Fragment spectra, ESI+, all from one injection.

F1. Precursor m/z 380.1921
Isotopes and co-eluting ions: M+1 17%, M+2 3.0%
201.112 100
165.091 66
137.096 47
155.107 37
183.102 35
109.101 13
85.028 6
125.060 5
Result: C16H30NO9+; most likely C16H26O9 as [M+NH4]+. No structure assigned. Estimated probability 0.99. Observed at 240 s. Collision energy 30.
Peak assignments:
- 85.028: C4H5O2+
- 109.101: C8H13+
- 125.060: C7H9O2+
- 137.096: C9H13O+
- 155.107: C9H15O2+
- 165.091: C10H13O2+
- 183.102: C10H15O3+ loss of C6H15NO6
- 201.112: C10H17O4+ loss of C6H13NO5

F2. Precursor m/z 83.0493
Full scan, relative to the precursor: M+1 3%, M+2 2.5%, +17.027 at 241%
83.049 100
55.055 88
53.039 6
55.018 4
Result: Composition C5H7O+; not identified further. Estimated probability 1.00. Observed at 241 s. Collision energy 30.
Peak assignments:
- 53.039: C4H5+ loss of CH2O
- 55.018: C3H3O+ loss of C2H4
- 55.055: C4H7+ loss of CO
- 83.049: C5H7O+ precursor

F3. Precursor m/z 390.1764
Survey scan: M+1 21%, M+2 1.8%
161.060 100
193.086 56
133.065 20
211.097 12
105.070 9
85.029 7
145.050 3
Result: Putatively Syringin (C17H24O9, [M+NH4]+): COc1cc(C=CCO)cc(OC)c1OC1OC(CO)C(O)C(O)C1O Isomers are not excluded. Class: Organic oxygen compounds > Organooxygen compounds. Observed at 241 s. Collision energy 30.
Peak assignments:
- 85.029: C4H5O2+
- 105.070: C8H9+
- 133.065: C9H9O+
- 145.050: C6H9O4+
- 161.060: C10H9O2+
- 193.086: C11H13O3+ loss of C6H15NO6
- 211.097: C11H15O4+ loss of C6H13NO5

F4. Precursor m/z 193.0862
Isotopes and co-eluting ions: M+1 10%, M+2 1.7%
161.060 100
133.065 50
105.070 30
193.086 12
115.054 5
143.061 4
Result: Composition C11H13O3+; not identified further. Estimated probability 1.00. Observed at 241 s. Collision energy 30.
Peak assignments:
- 105.070: C8H9+ loss of C3H4O3
- 115.054: C9H7+ loss of C2H6O3
- 133.065: C9H9O+ loss of C2H4O2
- 161.060: C10H9O2+ loss of CH4O
- 193.086: C11H13O3+ precursor

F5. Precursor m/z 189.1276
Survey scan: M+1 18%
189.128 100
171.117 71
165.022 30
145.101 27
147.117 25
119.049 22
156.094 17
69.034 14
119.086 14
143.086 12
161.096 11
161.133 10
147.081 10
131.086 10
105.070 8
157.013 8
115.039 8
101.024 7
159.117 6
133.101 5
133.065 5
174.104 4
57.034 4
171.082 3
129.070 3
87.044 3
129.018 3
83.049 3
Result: Composition C13H17O+; not identified further. Estimated probability 0.98. Observed at 241 s. Collision energy 30.
Peak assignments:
- 57.034: C3H5O+ loss of C10H12
- 69.034: C4H5O+ loss of C9H12
- 105.070: C8H9+ loss of C5H8O
- 119.049: C8H7O+ loss of C5H10
- 119.086: C9H11+ loss of C4H6O
- 129.070: C10H9+ loss of C3H8O
- 131.086: C10H11+ loss of C3H6O
- 133.065: C9H9O+ loss of C4H8
- 133.101: C10H13+ loss of C3H4O
- 143.086: C11H11+ loss of C2H6O
- 145.101: C11H13+ loss of C2H4O
- 147.081: C10H11O+ loss of C3H6
- 147.117: C11H15+ loss of C2H2O
- 156.094: C12H12+•
- 159.117: C12H15+ loss of CH2O
- 161.096: C11H13O+ loss of C2H4
- 161.133: C12H17+ loss of CO
- 171.117: C13H15+ loss of H2O
- 189.128: C13H17O+ precursor

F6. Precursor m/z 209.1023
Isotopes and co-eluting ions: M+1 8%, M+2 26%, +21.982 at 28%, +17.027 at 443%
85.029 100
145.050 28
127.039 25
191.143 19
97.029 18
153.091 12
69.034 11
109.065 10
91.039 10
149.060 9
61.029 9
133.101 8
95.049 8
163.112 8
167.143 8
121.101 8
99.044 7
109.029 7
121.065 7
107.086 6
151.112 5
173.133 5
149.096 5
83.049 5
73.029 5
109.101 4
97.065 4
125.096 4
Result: C8H17O6+; most likely C8H16O6 as [M+H]+. No structure assigned. Estimated probability 0.98. Observed at 241 s. Collision energy 30.
Peak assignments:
- 61.029: C2H5O2+ loss of C6H12O4
- 69.034: C4H5O+ loss of C4H12O5
- 73.029: C3H5O2+ loss of C5H12O4
- 83.049: C5H7O+ loss of C3H10O5
- 85.029: C4H5O2+ loss of C4H12O4
- 91.039: C3H7O3+ loss of C5H10O3
- 95.049: C6H7O+ loss of C2H10O5
- 97.029: C5H5O2+ loss of C3H12O4
- 99.044: C5H7O2+ loss of C3H10O4
- 109.029: C6H5O2+ loss of C2H12O4
- 109.065: C7H9O+ loss of CH8O5
- 127.039: C6H7O3+ loss of C2H10O3
- 145.050: C6H9O4+ loss of C2H8O2
Possible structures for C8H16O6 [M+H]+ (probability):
- Eleutheroside C, CCOC1OC(CO)C(O)C(O)C1O 0.43
- other 0.57

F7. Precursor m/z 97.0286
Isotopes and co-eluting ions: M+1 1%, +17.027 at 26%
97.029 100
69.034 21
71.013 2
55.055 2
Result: Composition C5H5O2+; not identified further. Estimated probability 1.00. Observed at 242 s. Collision energy 30.
Peak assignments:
- 69.034: C4H5O+ loss of CO
- 71.013: C3H3O2+ loss of C2H2
- 97.029: C5H5O2+ precursor
Possible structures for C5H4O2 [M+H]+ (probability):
- Furfural, O=Cc1ccco1 0.08
- 2-methyl-3-oxocyclopropene-1-carbaldehyde, Cc1c(C=O)c1=O 0.04
- other 0.88

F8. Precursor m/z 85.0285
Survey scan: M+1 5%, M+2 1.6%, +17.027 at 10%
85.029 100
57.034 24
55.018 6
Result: Composition C4H5O2+; not identified further. May be an in-source fragment. Estimated probability 1.00. Observed at 242 s. Collision energy 30.
Peak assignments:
- 55.018: C3H3O+ loss of CH2O
- 57.034: C3H5O+ loss of CO
- 85.029: C4H5O2+ precursor

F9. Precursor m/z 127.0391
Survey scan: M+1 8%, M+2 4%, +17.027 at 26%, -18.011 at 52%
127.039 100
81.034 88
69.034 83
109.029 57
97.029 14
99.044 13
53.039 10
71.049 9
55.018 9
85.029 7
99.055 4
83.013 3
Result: Level 3: related to the [M+H-H2O]+ ion of Monomethyl glutaric acid, COC(=O)CCCC(=O)O, with -H2 (-2.0157 Da). (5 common, 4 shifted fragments) That gives C6H7O3+. The link is tentative. Possibly an in-source product of F6. Observed at 242 s. Collision energy 30.
Peak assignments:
- 53.039: C4H5+ loss of C2H2O3
- 55.018: C3H3O+ loss of C3H4O2
- 69.034: C4H5O+ loss of C2H2O2
- 71.049: C4H7O+ loss of C2O2
- 81.034: C5H5O+ loss of CH2O2
- 83.013: C4H3O2+ loss of C2H4O
- 85.029: C4H5O2+ loss of C2H2O
- 97.029: C5H5O2+ loss of CH2O
- 99.044: C5H7O2+ loss of CO
- 109.029: C6H5O2+ loss of H2O
- 127.039: C6H7O3+ precursor

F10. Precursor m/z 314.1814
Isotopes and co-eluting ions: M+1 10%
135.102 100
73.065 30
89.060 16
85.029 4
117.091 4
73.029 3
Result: Composition C12H28NO8+; not identified further. Estimated probability 1.00. Observed at 243 s. Collision energy 30.
Peak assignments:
- 73.065: C4H9O+
- 85.029: C4H5O2+
- 89.060: C4H9O2+
- 117.091: C6H13O2+ loss of C6H15NO6
- 135.102: C6H15O3+ loss of C6H13NO5

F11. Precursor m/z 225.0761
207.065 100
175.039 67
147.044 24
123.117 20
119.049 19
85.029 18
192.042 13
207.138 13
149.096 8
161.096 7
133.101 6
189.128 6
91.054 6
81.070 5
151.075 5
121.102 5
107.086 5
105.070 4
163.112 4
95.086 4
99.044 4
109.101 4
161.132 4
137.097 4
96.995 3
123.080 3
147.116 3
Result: [M+H]+ of C11H12O5. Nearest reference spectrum Sinapic acid, COc1cc(C=CC(=O)O)cc(OC)c1O; the fit is partial, so an isomer is as likely. Observed at 243 s. Collision energy 30.
Peak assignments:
- 91.054: C7H7+ loss of C4H6O5
- 119.049: C8H7O+ loss of C3H6O4
- 147.044: C9H7O2+ loss of C2H6O3
- 175.039: C10H7O3+ loss of CH6O2
- 192.042: C10H8O4+•
- 207.065: C11H11O4+ loss of H2O

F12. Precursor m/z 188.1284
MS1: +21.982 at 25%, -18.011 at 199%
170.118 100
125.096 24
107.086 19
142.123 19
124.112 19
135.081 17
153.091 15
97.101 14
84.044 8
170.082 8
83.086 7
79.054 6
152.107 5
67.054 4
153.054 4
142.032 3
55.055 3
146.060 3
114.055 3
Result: C9H18NO3+; most likely C9H17NO3 as [M+H]+. No structure assigned. Class: Fatty Acyls. Estimated probability 0.96. Observed at 243 s. Collision energy 30.
Peak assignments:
- 67.054: C5H7+ loss of C4H11NO3
- 79.054: C6H7+ loss of C3H11NO3
- 83.086: C6H11+ loss of C3H7NO3
- 84.044: C4H6NO+ loss of C5H12O2
- 97.101: C7H13+ loss of C2H5NO3
- 107.086: C8H11+ loss of CH7NO3
- 124.112: C8H14N+ loss of CH2O2 + H2O
- 125.096: C8H13O+ loss of CH5NO2
- 135.081: C9H11O+ loss of 2 H2O + NH3
- 142.123: C8H16NO+ loss of CH2O2
- 152.107: C9H14NO+ loss of 2 H2O
- 153.091: C9H13O2+ loss of H2O + NH3
- 170.118: C9H16NO2+ loss of H2O
Possible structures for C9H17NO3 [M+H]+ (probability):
- 9-amino-9-oxononanoic acid, NC(=O)CCCCCCCC(=O)O 0.35
- 8-amino-7-oxononanoic acid, CC(N)C(=O)CCCCCC(=O)O 0.07
- 8-amino-2-methyl-8-oxooctanoic acid, CC(CCCCCC(N)=O)C(=O)O 0.05
- other 0.53

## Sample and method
Species: Arabidopsis thaliana
Mass spectrometer: Thermo Q Exactive HF hybrid Orbitrap
Sample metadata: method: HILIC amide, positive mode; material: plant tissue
Data set: Arabidopsis Nit1 knockout metabolomics
